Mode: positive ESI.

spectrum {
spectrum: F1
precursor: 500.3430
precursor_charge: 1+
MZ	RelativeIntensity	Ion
157.1353	48.07	C8H17N2O+
158.1396	4.32
185.1296	100.00	C9H17N2O2+
186.1329	12.89
199.1809	40.60	C11H23N2O+
200.1839	8.44
203.1399	16.06	C9H19N2O3+
204.1418	4.51
225.1959	9.06	C13H25N2O+
227.1763	24.16	C12H23N2O2+
228.1792	3.69
253.1915	19.32	C14H25N2O2+
298.2123	27.47
299.2148	9.92
316.2230	4.79	C15H30N3O4+
430.1791	3.12
}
C24H46N5O6+; most likely C24H45N5O6 as [M+H]+. No structure assigned. (p = 0.99). RT = 474 s

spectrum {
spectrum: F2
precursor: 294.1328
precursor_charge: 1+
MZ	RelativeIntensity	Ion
146.0738	3.39
147.0818	3.97
149.0618	80.96	C9H9O2+
150.0652	8.48
151.0772	8.56	C9H11O2+
161.0976	14.93	C11H13O+
171.0824	3.30
174.0687	5.36
174.0938	3.18
175.0767	100.00	C11H11O2+
176.0804	13.15
189.0919	28.96	C12H13O2+
190.0943	5.80
213.0923	3.53
216.1025	8.16	C13H14NO2+ (loss of C2H6O3)
217.0863	12.67	C13H13O3+ (loss of C2H7NO2)
218.0907	3.57
235.0972	11.76	C13H15O4+ (loss of C2H5NO)
241.0864	8.18	C15H13O3+ (loss of 2 H2O + NH3)
249.1131	9.61	C14H17O4+ (loss of CH3NO)
259.0972	3.06
}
Composition C15H20NO5+; not identified further. (p = 0.98). RT = 455 s

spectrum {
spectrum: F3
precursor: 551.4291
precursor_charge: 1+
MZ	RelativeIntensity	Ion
147.1187	32.54	C11H15+
149.1346	23.14	C11H17+
153.0930	100.00	C9H13O2+
154.0959	11.10
155.1071	10.46	C9H15O2+
157.0878	31.20	C8H13O3+
159.1184	17.68	C12H15+
161.1347	16.77	C12H17+
163.1500	16.88	C12H19+
165.1286	20.59	C11H17O+
167.1445	10.77	C11H19O+
171.1032	71.24	C9H15O3+
173.1343	11.63	C13H17+
175.1494	15.82	C13H19+
177.1282	11.10	C12H17O+
177.1655	18.79	C13H21+
181.1229	11.20	C11H17O2+
183.1402	11.41	C11H19O2+
189.1646	16.46	C14H21+
191.1806	25.00	C14H23+
195.1383	11.20	C12H19O2+
199.1332	12.79	C11H19O3+
205.1599	16.50	C14H21O+
211.1342	35.94	C12H19O3+
217.1959	24.26	C16H25+
223.1695	17.57	C14H23O2+
233.1544	13.96	C15H21O2+
235.2055	10.72	C16H27O+
}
Composition C33H59O6+; not identified further. (p = 0.93). RT = 768 s

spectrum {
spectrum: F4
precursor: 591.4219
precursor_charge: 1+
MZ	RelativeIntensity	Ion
451.3025	7.44
529.4217	4.46	C32H58NaO4+ (loss of CH2O3)
547.4320	4.47	C32H60NaO5+ (loss of CO2)
573.4121	85.79	C33H58NaO6+ (loss of H2O)
574.4152	19.89
575.4178	3.23
591.4225	100.00	C33H60NaO7+ (precursor)
}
C33H60NaO7+; most likely C33H60O7 as [M+Na]+. No structure assigned. Class: Prenol lipids. (p = 0.99). RT = 764 s.
Possible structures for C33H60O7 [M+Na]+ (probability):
- CCCC(C)C=C(C)C(O)C(C)C=CCCC(O)C(C)C(O)C(C)C(O)C(C)C1OC(C(C)C(=O)O)CCC1C, p=48%
- CCCCCCCCCCCCC(O)C1CCC(C(O)CCC(O)CCCCCC2CC(CC(C)=O)C(=O)O2)O1, p=11%
- CCCC(O)C=C(C)C(C)C(C)C=CCCC(O)C(C)C(O)C(C)C(O)C(C)C1OC(C(C)C(=O)O)CCC1C, p=6%
- CCCCC=C(C)C(O)C(C)C=C(C)CCC(O)C(C)C(O)C(C)C(O)C(C)C1OC(C(C)C(=O)O)CCC1C, p=4%
- CCCCCCCCCCCCC(O)C1CCC(C(O)CCC(O)CCCCCC(O)CC2=CC(C)OC2=O)O1, p=3%
- other, p=28%

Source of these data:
Organism or sample type: Streptomyces
Instrument: Bruker maXis ESI Quadrupole TOF
Medium: YPM agar
Extract: methanol, solid phase extraction
Material: agar culture extract
